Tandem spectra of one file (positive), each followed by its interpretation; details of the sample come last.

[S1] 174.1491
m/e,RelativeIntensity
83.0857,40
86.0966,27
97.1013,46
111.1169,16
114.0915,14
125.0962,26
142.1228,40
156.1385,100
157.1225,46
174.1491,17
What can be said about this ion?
Likely formula C9H19NO2 ([M+H]+, ion C9H20NO2+). RT 239 s.
Fragment ions: 83.0857 C6H11+; 86.0966 C5H12N+; 97.1013 C7H13+; 111.1169 C8H15+; 114.0915 C6H12NO+; 125.0962 C8H13O+; 142.1228 C8H16NO+; 156.1385 C9H18NO+; 157.1225 C9H17O2+; 174.1491 C9H20NO2+ precursor

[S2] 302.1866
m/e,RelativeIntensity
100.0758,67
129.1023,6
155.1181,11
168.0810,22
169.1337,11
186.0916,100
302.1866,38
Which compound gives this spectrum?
Likely formula C17H23N3O2 ([M+H]+, ion C17H24N3O2+). RT 207 s.
Fragment ions: 100.0758 C5H10NO+; 129.1023 C6H13N2O+; 155.1181 C8H15N2O+; 168.0810 C12H10N+; 169.1337 C9H17N2O+; 186.0916 C12H12NO+; 302.1866 C17H24N3O2+ precursor

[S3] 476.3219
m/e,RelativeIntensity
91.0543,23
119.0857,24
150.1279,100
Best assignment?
Formula only (level 4): ion C24H46NO8+; adduct uncertain. RT 194 s.
Fragment ions: 91.0543 C7H7+; 119.0857 C9H11+; 150.1279 C10H16N+

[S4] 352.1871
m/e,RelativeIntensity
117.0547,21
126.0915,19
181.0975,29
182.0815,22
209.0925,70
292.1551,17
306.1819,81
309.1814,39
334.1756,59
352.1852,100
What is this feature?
Ion formula C17H26N3O5+; adduct and structure open. RT 240 s.
Fragment ions: 117.0547 C5H9O3+; 126.0915 C7H12NO+; 181.0975 C9H13N2O2+; 182.0815 C9H12NO3+; 209.0925 C10H13N2O3+; 292.1551 C16H22NO4+; 306.1819 C16H24N3O3+; 309.1814 C16H25N2O4+; 334.1756 C17H24N3O4+; 352.1852 C17H26N3O5+ precursor

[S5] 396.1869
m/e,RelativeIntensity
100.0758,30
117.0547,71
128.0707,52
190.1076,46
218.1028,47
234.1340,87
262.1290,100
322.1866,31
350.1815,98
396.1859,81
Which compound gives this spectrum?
Ion formula C16H30NO10+; adduct and structure open. Likely class: Carboxylic acids and derivatives. RT 192 s.
Fragment ions: 100.0758 C5H10NO+; 117.0547 C5H9O3+; 128.0707 C6H10NO2+; 190.1076 C8H16NO4+; 218.1028 C9H16NO5+; 234.1340 C10H20NO5+; 262.1290 C11H20NO6+; 322.1866 C14H28NO7+; 350.1815 C15H28NO8+; 396.1859 C16H30NO10+ precursor

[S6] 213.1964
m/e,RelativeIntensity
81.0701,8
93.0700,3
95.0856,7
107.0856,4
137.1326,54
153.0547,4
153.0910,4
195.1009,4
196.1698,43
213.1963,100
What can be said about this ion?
Tentative composition C12H25N2O+. RT 189 s.
Fragment ions: 81.0701 C6H9+; 93.0700 C7H9+; 95.0856 C7H11+; 107.0856 C8H11+; 137.1326 C10H17+; 196.1698 C12H22NO+; 213.1963 C12H25N2O+ precursor

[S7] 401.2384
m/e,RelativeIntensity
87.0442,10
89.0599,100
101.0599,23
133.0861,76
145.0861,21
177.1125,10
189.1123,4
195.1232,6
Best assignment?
Ion formula C17H37O10+; adduct and structure open. RT 201 s.
Fragment ions: 87.0442 C4H7O2+; 89.0599 C4H9O2+; 101.0599 C5H9O2+; 145.0861 C7H13O3+; 177.1125 C8H17O4+; 189.1123 C9H17O4+; 195.1232 C8H19O5+

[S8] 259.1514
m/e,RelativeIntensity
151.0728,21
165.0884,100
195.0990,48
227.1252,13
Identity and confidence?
Likely formula C9H18N6O3 ([M+H]+, ion C9H19N6O3+). RT 177 s.
Fragment ions: 165.0884 C6H9N6+; 195.0990 C7H11N6O+; 227.1252 C8H15N6O2+
Ranked candidates for C9H18N6O3 [M+H]+: COCNc1nc(NCOC)nc(NCOC)n1 (45%); COCNc1nc(N)nc(N(COC)COC)n1 (24%); none of these (31%)

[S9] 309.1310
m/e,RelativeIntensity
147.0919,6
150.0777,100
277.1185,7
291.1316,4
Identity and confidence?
Likely formula C12H16N6O4 ([M+H]+, ion C12H17N6O4+). Likely class: Purine nucleosides. RT 227 s.
Fragment ions: 147.0919 C9H11N2+; 150.0777 C6H8N5+
Ranked candidates for C12H16N6O4 [M+H]+: CNC(=O)C1OC(n2cnc3c(NC)ncnc32)C(O)C1O (26%); none of these (74%)

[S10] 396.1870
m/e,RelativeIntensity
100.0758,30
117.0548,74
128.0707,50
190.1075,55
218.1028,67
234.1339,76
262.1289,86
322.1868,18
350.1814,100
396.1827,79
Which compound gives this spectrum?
Not annotated. RT 185 s.

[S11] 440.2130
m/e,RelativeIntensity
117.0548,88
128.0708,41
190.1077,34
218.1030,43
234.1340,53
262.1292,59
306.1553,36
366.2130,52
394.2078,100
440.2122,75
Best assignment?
Ion formula C18H34NO11+; adduct and structure open. Likely class: Carboxylic acids and derivatives. RT 218 s.
Fragment ions: 117.0548 C5H9O3+; 128.0708 C6H10NO2+; 190.1077 C8H16NO4+; 218.1030 C9H16NO5+; 234.1340 C10H20NO5+; 262.1292 C11H20NO6+; 306.1553 C13H24NO7+; 366.2130 C16H32NO8+; 394.2078 C17H32NO9+; 440.2122 C18H34NO11+ precursor

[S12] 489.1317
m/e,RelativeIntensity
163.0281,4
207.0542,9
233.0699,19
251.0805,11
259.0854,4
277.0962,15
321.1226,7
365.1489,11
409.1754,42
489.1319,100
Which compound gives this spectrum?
Unknown. RT 191 s.

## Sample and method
Source given for the study: environmental samples
Acquired on: Q Exactive
Run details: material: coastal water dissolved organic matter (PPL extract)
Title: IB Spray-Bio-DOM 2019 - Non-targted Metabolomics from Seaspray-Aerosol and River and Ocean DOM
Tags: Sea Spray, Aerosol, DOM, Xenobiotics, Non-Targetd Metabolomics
